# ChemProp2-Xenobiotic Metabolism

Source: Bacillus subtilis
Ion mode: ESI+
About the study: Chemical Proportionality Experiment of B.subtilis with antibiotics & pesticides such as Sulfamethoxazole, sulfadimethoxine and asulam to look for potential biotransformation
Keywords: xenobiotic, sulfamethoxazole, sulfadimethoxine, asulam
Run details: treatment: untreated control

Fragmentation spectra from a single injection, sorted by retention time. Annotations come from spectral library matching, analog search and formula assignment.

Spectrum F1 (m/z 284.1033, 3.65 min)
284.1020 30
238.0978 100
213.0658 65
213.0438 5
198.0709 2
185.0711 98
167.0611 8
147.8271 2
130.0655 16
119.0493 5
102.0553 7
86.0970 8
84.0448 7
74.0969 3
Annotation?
Ion C15H14N3O3+, likely [M+H]+ of C15H13N3O3; structure open.
Candidates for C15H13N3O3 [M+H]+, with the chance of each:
2-(9H-pyrido[3,4-b]indole-3-carbonylamino)propanoic acid, CC(NC(=O)c1cc2c(cn1)[nH]c1ccccc12)C(=O)O: 29%
CC(NC(=O)c1nccc2c1[nH]c1ccccc12)C(=O)O (in silico): 15%
other: 56%
Peak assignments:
84.0448 C4H6NO+
102.0553 C4H8NO2+
119.0493 C8H7O+
130.0655 C9H8N+
167.0611 C11H7N2+
185.0711 C11H9N2O+
213.0658 C12H9N2O2+
238.0978 C14H12N3O+
284.1020 C15H14N3O3+ precursor

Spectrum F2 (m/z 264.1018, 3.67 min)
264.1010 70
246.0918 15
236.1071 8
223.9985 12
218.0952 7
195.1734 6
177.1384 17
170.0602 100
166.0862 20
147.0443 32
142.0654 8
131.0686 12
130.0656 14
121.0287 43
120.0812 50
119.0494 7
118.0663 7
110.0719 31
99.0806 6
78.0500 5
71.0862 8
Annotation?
Ion C17H14NO2+, likely [M+H]+ of C17H13NO2; structure open.
Candidates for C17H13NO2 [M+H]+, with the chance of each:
1-(4-hydroxyphenyl)-3-(1H-indol-3-yl)prop-2-en-1-one, O=C(C=Cc1c[nH]c2ccccc12)c1ccc(O)cc1: 10%
1-(4-hydroxyphenyl)-3-(1H-indol-5-yl)prop-2-en-1-one, O=C(C=Cc1ccc2[nH]ccc2c1)c1ccc(O)cc1: 5%
1-(2-hydroxyphenyl)-3-(1H-indol-3-yl)prop-2-en-1-one, O=C(C=Cc1c[nH]c2ccccc12)c1ccccc1O: 5%
1-(furan-2-yl)-5-(1H-indol-3-yl)penta-1,4-dien-3-one, O=C(C=Cc1ccco1)C=Cc1c[nH]c2ccccc12: 3%
other: 77%
Peak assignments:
118.0663 C8H8N+
119.0494 C8H7O+
121.0287 C7H5O2+
130.0656 C9H8N+
142.0654 C10H8N+
147.0443 C9H7O2+
170.0602 C11H8NO+
236.1071 C16H14NO+
246.0918 C17H12NO+
264.1010 C17H14NO2+ precursor

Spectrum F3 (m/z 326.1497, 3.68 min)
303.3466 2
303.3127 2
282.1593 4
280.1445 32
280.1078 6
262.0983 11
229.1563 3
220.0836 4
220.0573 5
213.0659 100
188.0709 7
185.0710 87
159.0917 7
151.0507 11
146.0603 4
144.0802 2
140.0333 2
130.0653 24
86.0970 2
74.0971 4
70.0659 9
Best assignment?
Ion C18H20N3O3+, likely [M+H]+ of C18H19N3O3; structure open.
Peak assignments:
70.0659 C4H8N+
74.0971 C4H12N+
130.0653 C9H8N+
146.0603 C9H8NO+
151.0507 C7H7N2O2+
159.0917 C10H11N2+
185.0710 C11H9N2O+
188.0709 C11H10NO2+
213.0659 C12H9N2O2+
262.0983 C16H12N3O+
280.1078 C16H14N3O2+
280.1445 C17H18N3O+

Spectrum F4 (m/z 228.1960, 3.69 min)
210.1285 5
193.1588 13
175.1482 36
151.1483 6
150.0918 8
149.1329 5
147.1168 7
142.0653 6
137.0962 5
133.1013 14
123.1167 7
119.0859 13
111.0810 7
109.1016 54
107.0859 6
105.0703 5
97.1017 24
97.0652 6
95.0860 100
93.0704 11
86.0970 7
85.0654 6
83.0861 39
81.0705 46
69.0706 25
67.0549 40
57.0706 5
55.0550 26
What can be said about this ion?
Composition C13H26NO2+; not identified further.
Peak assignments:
55.0550 C4H7+
57.0706 C4H9+
67.0549 C5H7+
69.0706 C5H9+
81.0705 C6H9+
83.0861 C6H11+
85.0654 C5H9O+
93.0704 C7H9+
95.0860 C7H11+
97.0652 C6H9O+
97.1017 C7H13+
105.0703 C8H9+
107.0859 C8H11+
109.1016 C8H13+
111.0810 C7H11O+
119.0859 C9H11+
123.1167 C9H15+
133.1013 C10H13+
147.1168 C11H15+
149.1329 C11H17+
151.1483 C11H19+
175.1482 C13H19+
193.1588 C13H21O+

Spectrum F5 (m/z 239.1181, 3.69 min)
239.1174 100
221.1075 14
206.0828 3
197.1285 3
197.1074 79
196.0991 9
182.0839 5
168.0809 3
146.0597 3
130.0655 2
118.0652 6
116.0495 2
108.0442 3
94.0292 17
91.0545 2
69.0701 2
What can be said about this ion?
Composition C15H15N2O+; not identified further.
Peak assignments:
94.0292 C5H4NO+
118.0652 C8H8N+
196.0991 C13H12N2+•
197.1074 C13H13N2+
221.1075 C15H13N2+
239.1174 C15H15N2O+ precursor

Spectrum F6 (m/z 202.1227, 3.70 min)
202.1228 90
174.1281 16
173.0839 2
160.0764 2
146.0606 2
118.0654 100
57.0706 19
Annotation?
Ion C13H16NO+, likely [M+H]+ of C13H15NO; structure open.
Candidates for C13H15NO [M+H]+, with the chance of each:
1-(1H-indol-3-yl)-2-methylbutan-1-one, CCC(C)C(=O)c1c[nH]c2ccccc12: 10%
other: 90%
Peak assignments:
57.0706 C4H9+
118.0654 C8H8N+
174.1281 C12H16N+
202.1228 C13H16NO+ precursor

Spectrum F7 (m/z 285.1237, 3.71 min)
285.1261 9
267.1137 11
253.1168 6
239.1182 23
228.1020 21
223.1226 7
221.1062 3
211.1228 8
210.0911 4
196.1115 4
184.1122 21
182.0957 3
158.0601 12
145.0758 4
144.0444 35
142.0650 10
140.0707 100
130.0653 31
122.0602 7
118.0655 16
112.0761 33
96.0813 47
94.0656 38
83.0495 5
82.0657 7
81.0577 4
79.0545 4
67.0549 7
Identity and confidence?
Ion C16H17N2O3+, likely [M+H]+ of C16H16N2O3; structure open.
Peak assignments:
67.0549 C5H7+
79.0545 C6H7+
82.0657 C5H8N+
83.0495 C5H7O+
94.0656 C6H8N+
96.0813 C6H10N+
112.0761 C6H10NO+
118.0655 C8H8N+
122.0602 C7H8NO+
130.0653 C9H8N+
140.0707 C7H10NO2+
142.0650 C10H8N+
144.0444 C9H6NO+
145.0758 C9H9N2+
158.0601 C10H8NO+
184.1122 C13H14N+
210.0911 C14H12NO+
211.1228 C14H15N2+
223.1226 C15H15N2+
228.1020 C14H14NO2+
239.1182 C15H15N2O+
267.1137 C16H15N2O2+
285.1261 C16H17N2O3+ precursor

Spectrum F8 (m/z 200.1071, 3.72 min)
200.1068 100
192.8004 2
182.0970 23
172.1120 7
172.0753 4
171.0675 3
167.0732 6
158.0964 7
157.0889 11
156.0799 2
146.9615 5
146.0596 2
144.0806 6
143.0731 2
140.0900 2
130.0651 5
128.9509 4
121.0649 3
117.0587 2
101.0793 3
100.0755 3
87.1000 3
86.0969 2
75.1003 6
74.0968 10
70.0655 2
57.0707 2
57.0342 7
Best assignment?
Ion C13H14NO+, likely [M+H]+ of C13H13NO; structure open.
Candidates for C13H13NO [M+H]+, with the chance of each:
1-(1H-indol-3-yl)pent-1-en-3-one, CCC(=O)C=Cc1c[nH]c2ccccc12: 38%
4-(1H-indol-3-yl)-3-methylbut-3-en-2-one, CC(=O)C(C)=Cc1c[nH]c2ccccc12: 4%
2-(1H-indol-3-ylmethylidene)butanal, CCC(C=O)=Cc1c[nH]c2ccccc12: 3%
other: 55%
Peak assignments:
57.0342 C3H5O+
57.0707 C4H9+
70.0655 C4H8N+
100.0755 C5H10NO+
121.0649 C8H9O+
130.0651 C9H8N+
143.0731 C10H9N+•
144.0806 C10H10N+
146.0596 C9H8NO+
157.0889 C11H11N+•
158.0964 C11H12N+
167.0732 C12H9N+•
171.0675 C11H9NO+•
172.0753 C11H10NO+
172.1120 C12H14N+
182.0970 C13H12N+
200.1068 C13H14NO+ precursor

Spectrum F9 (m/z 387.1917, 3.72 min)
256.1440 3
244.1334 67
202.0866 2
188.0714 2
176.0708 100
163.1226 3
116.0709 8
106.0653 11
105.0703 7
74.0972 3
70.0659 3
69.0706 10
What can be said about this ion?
Ion formula probably C21H27N2O5+.
Peak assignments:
69.0706 C5H9+
105.0703 C8H9+
106.0653 C7H8N+
116.0709 C5H10NO2+
176.0708 C10H10NO2+
244.1334 C15H18NO2+

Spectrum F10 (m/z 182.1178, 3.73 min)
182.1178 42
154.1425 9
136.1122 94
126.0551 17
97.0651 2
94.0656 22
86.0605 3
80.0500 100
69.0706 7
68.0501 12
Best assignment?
Ion C10H16NO2+, likely [M+H]+ of C10H15NO2; structure open. Class: Carboxylic acids and derivatives.
Candidates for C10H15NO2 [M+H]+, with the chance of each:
4-methyl-2-(1h-pyrrol-1-yl)pentanoic acid, CC(C)CC(C(=O)O)n1cccc1: 24%
3-methyl-2-pyrrol-1-ylpentanoic acid, CCC(C)C(C(=O)O)n1cccc1: 6%
other: 70%
Peak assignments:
68.0501 C4H6N+
69.0706 C5H9+
80.0500 C5H6N+
94.0656 C6H8N+
126.0551 C6H8NO2+
136.1122 C9H14N+
182.1178 C10H16NO2+ precursor

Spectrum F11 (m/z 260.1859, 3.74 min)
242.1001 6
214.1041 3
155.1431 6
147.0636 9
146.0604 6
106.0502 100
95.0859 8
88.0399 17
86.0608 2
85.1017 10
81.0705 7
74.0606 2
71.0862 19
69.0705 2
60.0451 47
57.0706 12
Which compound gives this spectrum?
Putatively Ser-C10:0 (C13H25NO4, [M+H]+): CCCCCCCCCC(=O)NC(CO)C(=O)O Regioisomers cannot be ruled out by MS2.
Peak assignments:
57.0706 C4H9+ (*CCCC)
60.0451 C2H6NO+
69.0705 C5H9+
71.0862 C5H11+ (*CCCCC)
81.0705 C6H9+
85.1017 C6H13+ (*CCCCCC)
88.0399 C3H6NO2+
95.0859 C7H11+
106.0502 C3H8NO3+
155.1431 C10H19O+ (*C(=O)CCCCCCCCC)

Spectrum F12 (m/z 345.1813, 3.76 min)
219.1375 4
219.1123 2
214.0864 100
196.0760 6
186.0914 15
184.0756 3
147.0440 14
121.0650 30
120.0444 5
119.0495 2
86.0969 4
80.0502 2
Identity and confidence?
Ion C19H25N2O4+, likely [M+H]+ of C19H24N2O4; structure open. Class: Carboxylic acids and derivatives.
Peak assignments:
120.0444 C7H6NO+
121.0650 C8H9O+
147.0440 C9H7O2+
186.0914 C12H12NO+
196.0760 C13H10NO+
214.0864 C13H12NO2+

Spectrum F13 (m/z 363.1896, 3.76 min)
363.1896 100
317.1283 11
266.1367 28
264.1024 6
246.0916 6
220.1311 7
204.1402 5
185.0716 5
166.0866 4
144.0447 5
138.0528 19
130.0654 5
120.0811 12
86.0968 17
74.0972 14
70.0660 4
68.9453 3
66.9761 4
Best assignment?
Ion C17H28N2NaO5+, likely [M+Na]+ of C17H28N2O5; structure open. Class: Carboxylic acids and derivatives.
Peak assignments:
70.0660 C4H8N+
74.0972 C4H12N+
86.0968 C5H12N+
120.0811 C8H10N+
130.0654 C9H8N+
138.0528 C5H9NNaO2+
144.0447 C9H6NO+
166.0866 C9H12NO2+
185.0716 C11H9N2O+
220.1311 C11H19NNaO2+
266.1367 C12H21NNaO4+
363.1896 C17H28N2NaO5+ precursor

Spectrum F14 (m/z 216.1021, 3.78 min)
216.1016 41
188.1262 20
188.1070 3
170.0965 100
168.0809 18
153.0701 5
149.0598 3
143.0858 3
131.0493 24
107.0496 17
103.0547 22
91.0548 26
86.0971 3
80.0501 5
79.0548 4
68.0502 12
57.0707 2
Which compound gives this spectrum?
[M+H]+, C13H13NO2, O=C(O)C(Cc1ccccc1)n1cccc1, 3-phenyl-2-pyrrolylpropanoic acid [level 2]. (Phenylpropanoids and polyketides > Phenylpropanoic acids).
Peak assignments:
68.0502 C4H6N+ (*n1cccc1)
79.0548 C6H7+ (*c1ccccc1)
80.0501 C5H6N+
91.0548 C7H7+ benzyl/tropylium
103.0547 C8H7+
107.0496 C7H7O+
131.0493 C9H7O+
143.0858 C11H11+
149.0598 C9H9O2+ (*C(Cc1ccccc1)C(=O)O)
153.0701 C12H9+
168.0809 C12H10N+
170.0965 C12H12N+
188.1070 C12H14NO+
216.1016 C13H14NO2+ precursor

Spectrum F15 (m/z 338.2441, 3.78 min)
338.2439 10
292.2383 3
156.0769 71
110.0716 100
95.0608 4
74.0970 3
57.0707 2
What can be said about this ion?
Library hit: N(C(=O)CCCCCCCCCCC)C(Cc1c[nH]cn1)C(=O)O; C18H31N3O3; [M+H]+. Could also be His-C12:0.
Peak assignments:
57.0707 C4H9+
95.0608 C5H7N2+
110.0716 C5H8N3+
156.0769 C6H10N3O2+
292.2383 C17H30N3O+
338.2439 C18H32N3O3+ precursor

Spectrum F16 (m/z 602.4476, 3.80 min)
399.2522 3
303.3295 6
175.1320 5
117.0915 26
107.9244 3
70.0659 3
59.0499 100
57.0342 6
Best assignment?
Ion C29H64NO11+, likely [M+NH4]+ of C29H60O11; structure open. Class: Organooxygen compounds.
Candidates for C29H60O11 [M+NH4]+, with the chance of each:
CC(O)COC(C)COC(C)COC(C)COC(C)COC(C)COC(C)COC(C)COC(C)COCCO (in silico): 13%
CC(CO)OCC(C)OCC(C)OCC(C)OCC(C)OCC(C)OCC(C)OCC(C)OCC(C)OCCO (in silico): 9%
CCOCC(O)COC(C)COC(C)COC(C)COC(C)COC(C)COC(C)COC(C)COC(C)CO: 4%
other: 74%
Peak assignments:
57.0342 C3H5O+
59.0499 C3H7O+
117.0915 C6H13O2+

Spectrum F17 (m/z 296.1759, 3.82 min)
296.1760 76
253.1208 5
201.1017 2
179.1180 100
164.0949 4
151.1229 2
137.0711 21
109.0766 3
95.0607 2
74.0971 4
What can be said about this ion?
Ion C18H22N3O+, likely [M+H]+ of C18H21N3O; structure open. Class: Indoles and derivatives.
Candidates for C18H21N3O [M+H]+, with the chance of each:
COc1nc(CC(C)C)cnc1Cc1c[nH]c2ccccc12: 20%
Cc1nc(CC(C)C)c(=O)[nH]c1Cc1c[nH]c2ccccc12 (in silico): 7%
CC(C)C(C)c1ncc(Cc2c[nH]c3ccccc23)[nH]c1=O (in silico): 5%
other: 68%
Peak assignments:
137.0711 C7H9N2O+
179.1180 C10H15N2O+
296.1760 C18H22N3O+ precursor

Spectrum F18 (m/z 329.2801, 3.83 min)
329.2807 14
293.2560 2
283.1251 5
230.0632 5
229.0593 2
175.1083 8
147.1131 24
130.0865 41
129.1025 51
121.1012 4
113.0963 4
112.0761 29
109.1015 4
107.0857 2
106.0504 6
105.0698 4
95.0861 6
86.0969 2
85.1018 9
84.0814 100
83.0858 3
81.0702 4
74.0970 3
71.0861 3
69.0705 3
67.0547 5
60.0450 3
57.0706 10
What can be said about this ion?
Ion C18H37N2O3+, likely [M+H]+ of C18H36N2O3; structure open. Class: Carboxylic acids and derivatives.
Candidates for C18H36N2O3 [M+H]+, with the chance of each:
Lys-C12:0, CCCCCCCCCCCC(=O)NC(CCCCN)C(=O)O: 28%
Lauroyl Lysine, CCCCCCCCCCCC(=O)NCCCCC(N)C(=O)O: 5%
other: 67%
Peak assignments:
57.0706 C4H9+
67.0547 C5H7+
84.0814 C5H10N+
85.1018 C6H13+
95.0861 C7H11+
105.0698 C8H9+
106.0504 C3H8NO3+
112.0761 C6H10NO+
121.1012 C9H13+
129.1025 C6H13N2O+
130.0865 C6H12NO2+
147.1131 C6H15N2O2+
175.1083 C7H15N2O3+
329.2807 C18H37N2O3+ precursor

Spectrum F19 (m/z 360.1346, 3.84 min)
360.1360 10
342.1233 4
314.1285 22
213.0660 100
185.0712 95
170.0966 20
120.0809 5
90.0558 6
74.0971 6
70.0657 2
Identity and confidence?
Ion C21H18N3O3+, likely [M+H]+ of C21H17N3O3; structure open. Class: Carboxylic acids and derivatives.
Candidates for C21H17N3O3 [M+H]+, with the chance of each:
O=C(NC(Cc1ccccc1)C(=O)O)c1cc2c(cn1)[nH]c1ccccc12: 48%
O=C(NC(Cc1ccccc1)C(=O)O)c1nccc2c1[nH]c1ccccc12: 27%
other: 25%
Peak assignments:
90.0558 C3H8NO2+
120.0809 C8H10N+
170.0966 C12H12N+
185.0712 C11H9N2O+
213.0660 C12H9N2O2+
360.1360 C21H18N3O3+ precursor

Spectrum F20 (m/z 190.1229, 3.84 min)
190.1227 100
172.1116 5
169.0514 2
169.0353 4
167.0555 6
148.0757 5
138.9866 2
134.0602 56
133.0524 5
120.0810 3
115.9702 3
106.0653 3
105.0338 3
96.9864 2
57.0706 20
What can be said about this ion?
Ion C12H16NO+, likely [M+H]+ of C12H15NO; structure open. Class: Indoles and derivatives.
Peak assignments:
57.0706 C4H9+
105.0338 C7H5O+
106.0653 C7H8N+
120.0810 C8H10N+
134.0602 C8H8NO+
148.0757 C9H10NO+
172.1116 C12H14N+
190.1227 C12H16NO+ precursor
